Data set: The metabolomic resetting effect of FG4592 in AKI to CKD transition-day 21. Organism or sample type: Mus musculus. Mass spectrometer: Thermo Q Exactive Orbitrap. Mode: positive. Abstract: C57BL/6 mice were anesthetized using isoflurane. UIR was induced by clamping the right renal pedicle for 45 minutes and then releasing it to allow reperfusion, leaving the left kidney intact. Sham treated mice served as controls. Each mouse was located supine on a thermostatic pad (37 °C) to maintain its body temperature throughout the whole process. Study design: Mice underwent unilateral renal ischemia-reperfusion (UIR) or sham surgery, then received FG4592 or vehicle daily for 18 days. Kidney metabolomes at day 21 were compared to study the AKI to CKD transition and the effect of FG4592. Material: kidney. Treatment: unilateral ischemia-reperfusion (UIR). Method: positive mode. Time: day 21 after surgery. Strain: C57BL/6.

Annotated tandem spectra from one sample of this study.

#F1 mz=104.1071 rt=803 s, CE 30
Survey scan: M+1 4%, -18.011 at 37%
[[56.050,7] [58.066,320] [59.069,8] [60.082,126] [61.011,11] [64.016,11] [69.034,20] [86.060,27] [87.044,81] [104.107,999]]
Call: Choline, C[N+](C)(C)CCO; C5H14NO, [M]+. No standard was run. Likely class: Organonitrogen compounds. Confidence 0.94.
Structure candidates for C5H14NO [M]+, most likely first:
- Choline, C[N+](C)(C)CCO, p=0.94
- none of these, p=0.06
Assigned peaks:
- m/z 58.066 C3H8N+ dimethyliminium
- m/z 60.082 C3H10N+ protonated trimethylamine
- m/z 104.107 C5H14NO+ (precursor)

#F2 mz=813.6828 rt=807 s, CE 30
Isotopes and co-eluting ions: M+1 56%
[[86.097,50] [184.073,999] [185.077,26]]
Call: SM 42:2;O2, C47H93N2O6P, [M+H]+; sphingomyelin by its class-specific fragments.
Assigned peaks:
- m/z 86.097 C5H12N+
- m/z 184.073 C5H15NO4P+

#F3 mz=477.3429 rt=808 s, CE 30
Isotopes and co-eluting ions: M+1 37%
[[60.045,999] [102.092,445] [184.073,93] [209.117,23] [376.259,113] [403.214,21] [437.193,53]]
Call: No confident match or formula.

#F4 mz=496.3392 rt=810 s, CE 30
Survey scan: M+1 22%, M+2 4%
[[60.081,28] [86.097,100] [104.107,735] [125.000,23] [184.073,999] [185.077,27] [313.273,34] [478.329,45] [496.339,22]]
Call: [M+H]+ of LPC 16:0, C24H50NO7P (rule-based lipid annotation). The spectrum gives chain length, not branching or attachment site.
Assigned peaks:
- m/z 86.097 C5H12N+
- m/z 104.107 C5H14NO+
- m/z 184.073 C5H15NO4P+
- m/z 478.329 C24H49NO6P+ (loss of H2O)
- m/z 496.339 C24H51NO7P+ (precursor)

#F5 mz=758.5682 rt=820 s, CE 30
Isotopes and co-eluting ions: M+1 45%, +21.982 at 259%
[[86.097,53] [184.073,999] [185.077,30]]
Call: [M+H]+ of PC 34:2, C42H80NO8P (rule-based lipid annotation).
Assigned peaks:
- m/z 86.097 C5H12N+
- m/z 184.073 C5H15NO4P+

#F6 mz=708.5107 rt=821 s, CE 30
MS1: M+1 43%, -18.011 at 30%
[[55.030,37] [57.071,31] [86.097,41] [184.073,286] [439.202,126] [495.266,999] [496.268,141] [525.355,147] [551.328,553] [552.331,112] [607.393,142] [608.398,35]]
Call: No confident match or formula.

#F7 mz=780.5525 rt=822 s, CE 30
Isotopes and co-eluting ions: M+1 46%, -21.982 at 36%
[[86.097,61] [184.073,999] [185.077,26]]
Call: Level 3: PC 36:5 | C44H78NO8P | [M+H]+. Sum composition; the individual chains are not resolved.
Assigned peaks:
- m/z 86.097 C5H12N+
- m/z 184.073 C5H15NO4P+

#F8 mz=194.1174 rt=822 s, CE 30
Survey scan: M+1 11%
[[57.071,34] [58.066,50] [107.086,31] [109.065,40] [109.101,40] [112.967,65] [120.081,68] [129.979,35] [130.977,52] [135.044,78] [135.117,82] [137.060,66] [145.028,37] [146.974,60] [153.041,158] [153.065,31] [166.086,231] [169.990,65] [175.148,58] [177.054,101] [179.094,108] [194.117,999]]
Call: Ion formula C11H16NO2+; adduct and structure open. Confidence 0.97.
Assigned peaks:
- m/z 57.071 C4H9+
- m/z 58.066 C3H8N+
- m/z 107.086 C8H11+ (loss of C3H5NO2)
- m/z 109.065 C7H9O+ (loss of C4H7NO)
- m/z 109.101 C8H13+ (loss of C3H3NO2)
- m/z 120.081 C8H10N+ (loss of C3H6O2)
- m/z 135.044 C8H7O2+ (loss of C3H9N)
- m/z 135.117 C10H15+ (loss of CHNO2)
- m/z 137.060 C8H9O2+ (loss of C3H7N)
- m/z 166.086 C9H12NO2+ (loss of C2H4)
- m/z 179.094 C10H13NO2+•
- m/z 194.117 C11H16NO2+ (precursor)

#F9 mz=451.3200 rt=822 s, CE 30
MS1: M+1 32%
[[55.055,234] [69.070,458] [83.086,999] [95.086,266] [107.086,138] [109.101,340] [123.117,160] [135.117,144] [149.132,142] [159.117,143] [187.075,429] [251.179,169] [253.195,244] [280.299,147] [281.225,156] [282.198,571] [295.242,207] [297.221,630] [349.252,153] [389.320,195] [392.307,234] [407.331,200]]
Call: Ion formula C30H43O3+; adduct and structure open. Confidence 0.97.
Assigned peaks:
- m/z 55.055 C4H7+
- m/z 69.070 C5H9+
- m/z 83.086 C6H11+
- m/z 95.086 C7H11+
- m/z 107.086 C8H11+
- m/z 109.101 C8H13+
- m/z 123.117 C9H15+
- m/z 135.117 C10H15+
- m/z 149.132 C11H17+
- m/z 159.117 C12H15+
- m/z 187.075 C12H11O2+
- m/z 251.179 C19H23+
- m/z 282.198 C20H26O+•
- m/z 295.242 C22H31+
- m/z 297.221 C21H29O+
- m/z 392.307 C28H40O+•
- m/z 407.331 C29H43O+ (loss of CO2)

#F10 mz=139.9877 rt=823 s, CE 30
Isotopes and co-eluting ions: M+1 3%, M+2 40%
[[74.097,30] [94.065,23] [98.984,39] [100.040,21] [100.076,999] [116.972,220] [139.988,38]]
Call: Not annotated.

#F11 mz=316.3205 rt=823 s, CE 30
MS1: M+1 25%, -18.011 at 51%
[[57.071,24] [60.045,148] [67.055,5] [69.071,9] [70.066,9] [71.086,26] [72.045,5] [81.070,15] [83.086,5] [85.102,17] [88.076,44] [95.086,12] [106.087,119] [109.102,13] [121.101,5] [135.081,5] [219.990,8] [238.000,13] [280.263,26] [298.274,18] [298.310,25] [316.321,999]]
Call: Ion formula C19H42NO2+; adduct and structure open. Confidence 0.99.
Structure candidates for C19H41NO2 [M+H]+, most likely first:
- 2-[2-hydroxyethyl(pentadecyl)amino]ethanol, CCCCCCCCCCCCCCCN(CCO)CCO, p=0.45
- none of these, p=0.55
Assigned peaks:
- m/z 57.071 C4H9+
- m/z 60.045 C2H6NO+
- m/z 69.071 C5H9+
- m/z 70.066 C4H8N+
- m/z 71.086 C5H11+
- m/z 81.070 C6H9+
- m/z 85.102 C6H13+
- m/z 88.076 C4H10NO+
- m/z 95.086 C7H11+
- m/z 106.087 C4H12NO2+
- m/z 109.102 C8H13+
- m/z 316.321 C19H42NO2+ (precursor)

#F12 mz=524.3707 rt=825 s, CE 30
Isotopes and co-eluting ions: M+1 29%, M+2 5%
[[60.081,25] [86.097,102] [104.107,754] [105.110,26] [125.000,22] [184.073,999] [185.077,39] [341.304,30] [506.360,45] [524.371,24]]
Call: lysophosphatidylcholine; LPC 18:0; C26H54NO7P; [M+H]+. The spectrum gives chain length, not branching or attachment site.
Assigned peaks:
- m/z 86.097 C5H12N+
- m/z 104.107 C5H14NO+
- m/z 184.073 C5H15NO4P+
- m/z 506.360 C26H53NO6P+ (loss of H2O)
- m/z 524.371 C26H55NO7P+ (precursor)

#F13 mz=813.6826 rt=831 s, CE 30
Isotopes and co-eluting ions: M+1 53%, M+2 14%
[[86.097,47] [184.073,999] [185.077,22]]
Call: Level 3: SM 42:2;O2 | C47H93N2O6P | [M+H]+.
Assigned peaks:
- m/z 86.097 C5H12N+
- m/z 184.073 C5H15NO4P+

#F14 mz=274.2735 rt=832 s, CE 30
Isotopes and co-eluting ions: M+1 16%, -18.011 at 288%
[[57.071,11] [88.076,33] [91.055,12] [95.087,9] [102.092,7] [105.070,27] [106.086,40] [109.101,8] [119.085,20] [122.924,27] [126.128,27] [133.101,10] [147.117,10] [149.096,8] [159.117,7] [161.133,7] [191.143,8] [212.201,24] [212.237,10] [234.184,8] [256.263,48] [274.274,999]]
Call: Ion formula C16H36NO2+; adduct and structure open. Confidence 1.00.
Assigned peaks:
- m/z 57.071 C4H9+
- m/z 95.087 C7H11+
- m/z 109.101 C8H13+
- m/z 212.201 C13H26NO+ (loss of C3H10O)
- m/z 212.237 C14H30N+ (loss of C2H6O2)
- m/z 256.263 C16H34NO+ (loss of H2O)
- m/z 274.274 C16H36NO2+ (precursor)

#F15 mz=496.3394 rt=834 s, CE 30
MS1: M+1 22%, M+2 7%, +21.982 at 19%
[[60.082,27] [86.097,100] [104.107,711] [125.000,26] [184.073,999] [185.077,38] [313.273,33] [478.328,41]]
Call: Fragments are those of a lysophosphatidylcholine. Mass fits LPC 16:0, C24H50NO7P, as [M+H]+.
Assigned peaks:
- m/z 86.097 C5H12N+
- m/z 104.107 C5H14NO+
- m/z 184.073 C5H15NO4P+

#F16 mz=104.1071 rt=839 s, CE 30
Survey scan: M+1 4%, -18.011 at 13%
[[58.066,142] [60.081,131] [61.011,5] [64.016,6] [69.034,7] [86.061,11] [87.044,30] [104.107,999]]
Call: Ion formula C5H14NO+; adduct and structure open. Likely class: Organonitrogen compounds. Possibly formed in the source. Confidence 1.00.
Assigned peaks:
- m/z 58.066 C3H8N+ (loss of C2H6O)
- m/z 60.081 C3H10N+ (loss of C2H4O)
- m/z 104.107 C5H14NO+ (precursor)

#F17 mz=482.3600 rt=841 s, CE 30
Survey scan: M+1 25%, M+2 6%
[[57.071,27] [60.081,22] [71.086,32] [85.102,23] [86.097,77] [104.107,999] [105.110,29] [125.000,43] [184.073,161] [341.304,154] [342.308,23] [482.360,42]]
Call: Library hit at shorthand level: LPC O-16:0 | C24H52NO6P | [M+H]+. The spectrum gives chain length, not branching or attachment site. (ether lysophosphatidylcholine).
Assigned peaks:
- m/z 57.071 C4H9+
- m/z 60.081 C3H10N+
- m/z 71.086 C5H11+
- m/z 85.102 C6H13+
- m/z 86.097 C5H12N+
- m/z 104.107 C5H14NO+
- m/z 125.000 C2H6O4P+
- m/z 184.073 C5H15NO4P+
- m/z 482.360 C24H53NO6P+ (precursor)
